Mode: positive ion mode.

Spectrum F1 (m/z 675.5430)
86.0963 9 C5H12N+, 124.9997 4 C2H6O4P+, 184.0731 100
ID: [M+H]+ of SM 32:1;O2, C37H75N2O6P (rule-based lipid annotation). Only the total of carbons and double bonds is known. Collision energy 27.5.

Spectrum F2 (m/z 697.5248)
81.0697 8 C6H9+, 86.0963 34 C5H12N+, 95.0853 6 C7H11+, 146.9818 11 C2H5NaO4P+, 184.0732 100, 185.0759 6, 262.2523 57 C18H32N+, 514.4585 11 C32H61NNaO2+
ID: Ion formula C37H75N2NaO6P+; adduct and structure open. (p = 0.92). Collision energy 27.5.

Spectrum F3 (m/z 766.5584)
57.0701 15 C4H9+, 67.0543 14 C5H7+, 69.0698 14 C5H9+, 71.0855 15 C5H11+, 81.0698 21 C6H9+, 83.0854 15 C6H11+, 95.0854 28 C7H11+, 109.1009 15 C8H13+, 184.0732 52, 577.5184 100 C37H69O4+
ID: phosphatidylglycerol (or its isomer BMP); PG 34:1; C40H77O10P; [M+NH4]+. Collision energy 27.5.

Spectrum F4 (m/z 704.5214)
86.0963 13 C5H12N+, 91.0541 3, 124.9997 6 C2H6O4P+, 184.0732 100, 185.0768 3, 341.3048 3, 519.4042 6
ID: PC 30:1, C38H74NO8P, [M+H]+; phosphatidylcholine by its class-specific fragments. Collision energy 27.5.

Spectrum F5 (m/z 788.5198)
67.0543 67 C5H7+, 79.0541 47 C6H7+, 81.0698 78 C6H9+, 91.0541 63 C7H7+, 93.0698 40 C7H9+, 95.0854 53 C7H11+, 105.0698 29 C8H9+, 119.0855 28 C9H11+, 184.0732 100, 647.5022 30 C43H67O4+
ID: Ion formula C45H75NO8P+; adduct and structure open. (p = 0.99). Collision energy 27.5.

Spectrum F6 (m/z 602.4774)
57.0701 13 C4H9+, 67.0544 11 C5H7+, 71.0855 10 C5H11+, 81.0698 13 C6H9+, 83.0855 8 C6H11+, 95.0854 21 C7H11+, 109.1011 15 C8H13+, 184.0733 10, 257.2108 100 C15H29O3+, 385.2729 10 C25H37O3+
ID: Ion C37H64NO5+, likely [M+NH4]+ of C37H60O5; structure open. (p = 1.00). Collision energy 27.5.

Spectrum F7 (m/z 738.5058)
81.0698 19 C6H9+, 93.0698 24 C7H9+, 95.0490 24 C6H7O+, 95.0854 20 C7H11+, 121.0646 30 C8H9O+, 139.0752 21 C8H11O2+, 184.0732 99, 311.2576 26 C19H35O3+, 341.3044 31 C21H41O3+, 479.3724 100 C29H51O5+
ID: Ion formula C41H73NO8P+; adduct and structure open. Class: Glycerophospholipids. (p = 0.98). Collision energy 27.5.

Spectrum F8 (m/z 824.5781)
86.0963 16 C5H12N+, 124.9998 7 C2H6O4P+, 184.0732 100, 185.0769 3
ID: Lipid PC 38:5;O (C46H82NO9P, [M+H]+); chains and positions are not fixed. (p = 0.94). Collision energy 27.5.

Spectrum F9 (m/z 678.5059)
86.0963 11 C5H12N+, 124.9997 4, 184.0732 100
ID: Level 3: PC 28:0 | C36H72NO8P | [M+H]+. Collision energy 27.5.

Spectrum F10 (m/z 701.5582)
86.0963 10 C5H12N+, 124.9998 5 C2H6O4P+, 184.0732 100
ID: Level 3: SM 34:2;O2 | C39H77N2O6P | [M+H]+. Collision energy 27.5.

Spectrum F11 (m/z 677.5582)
86.0963 12 C5H12N+, 124.9997 4 C2H6O4P+, 184.0731 100
ID: [M+H]+ of SM 32:0;O2, C37H77N2O6P (rule-based lipid annotation). Collision energy 27.5.

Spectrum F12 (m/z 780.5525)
60.0810 3, 86.0963 15 C5H12N+, 124.9997 6 C2H6O4P+, 184.0732 100
ID: Lipid: PC 36:5 (C44H78NO8P, [M+H]+). Collision energy 27.5.

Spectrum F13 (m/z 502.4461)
67.0542 30 C5H7+, 81.0698 32 C6H9+, 95.0855 35 C7H11+, 109.1009 39 C8H13+, 184.0729 39, 257.2107 94 C15H29O3+, 285.2415 100 C17H33O3+, 327.1797 44, 467.4107 43
ID: Lipid: DG 12:0_14:0 (C29H56O5, [M+NH4]+). The spectrum gives chain length, not branching or attachment site. Collision energy 27.5.

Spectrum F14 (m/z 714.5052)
67.0543 6 C5H7+, 69.0699 4, 81.0698 8 C6H9+, 86.0963 15 C5H12N+, 93.0697 4, 95.0854 7 C7H11+, 124.9997 6 C2H6O4P+, 184.0732 100, 185.0768 7, 573.4869 12 C37H65O4+
ID: Precursor ion composition C39H73NO8P+; no structure assigned. Collision energy 27.5.

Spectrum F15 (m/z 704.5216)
86.0963 12 C5H12N+, 124.9997 5 C2H6O4P+, 184.0732 100, 341.3038 3, 519.4041 6
ID: Fragments are those of a phosphatidylcholine. Mass fits PC 30:1, C38H74NO8P, as [M+H]+. Collision energy 27.5.

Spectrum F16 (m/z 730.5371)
86.0963 14 C5H12N+, 124.9997 6 C2H6O4P+, 184.0732 100
ID: [M+H]+ of PC 32:2, C40H76NO8P (rule-based lipid annotation). Only the total of carbons and double bonds is known. Collision energy 27.5.

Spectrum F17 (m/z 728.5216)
60.0810 3, 86.0963 14 C5H12N+, 124.9997 6 C2H6O4P+, 184.0732 100, 185.0768 4
ID: PC 32:3, C40H74NO8P, [M+H]+; phosphatidylcholine by its class-specific fragments. Sum composition; the individual chains are not resolved. Collision energy 27.5.

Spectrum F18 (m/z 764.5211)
67.0543 21 C5H7+, 79.0542 12 C6H7+, 81.0698 19 C6H9+, 86.0963 15 C5H12N+, 91.0541 18 C7H7+, 93.0698 14 C7H9+, 95.0854 19 C7H11+, 184.0732 100, 337.2732 26 C21H37O3+, 623.5003 12
ID: Ion formula C43H75NO8P+; adduct and structure open. (p = 1.00). Collision energy 27.5.

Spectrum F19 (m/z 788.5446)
57.0701 25 C4H9+, 67.0543 41 C5H7+, 69.0699 22 C5H9+, 71.0855 18 C5H11+, 81.0698 52 C6H9+, 85.1010 16 C6H13+, 95.0854 50 C7H11+, 109.1010 25 C8H13+, 184.0732 100, 603.5334 73 C39H71O4+
ID: Level 3: PS 36:2 | C42H78NO10P | [M+H]+. Collision energy 27.5.

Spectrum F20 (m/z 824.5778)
60.0810 4, 86.0963 19 C5H12N+, 124.9995 7 C2H6O4P+, 184.0732 100
ID: Lipid PC 38:5;O (C46H82NO9P, [M+H]+); chains and positions are not fixed. (p = 0.94). Collision energy 27.5.
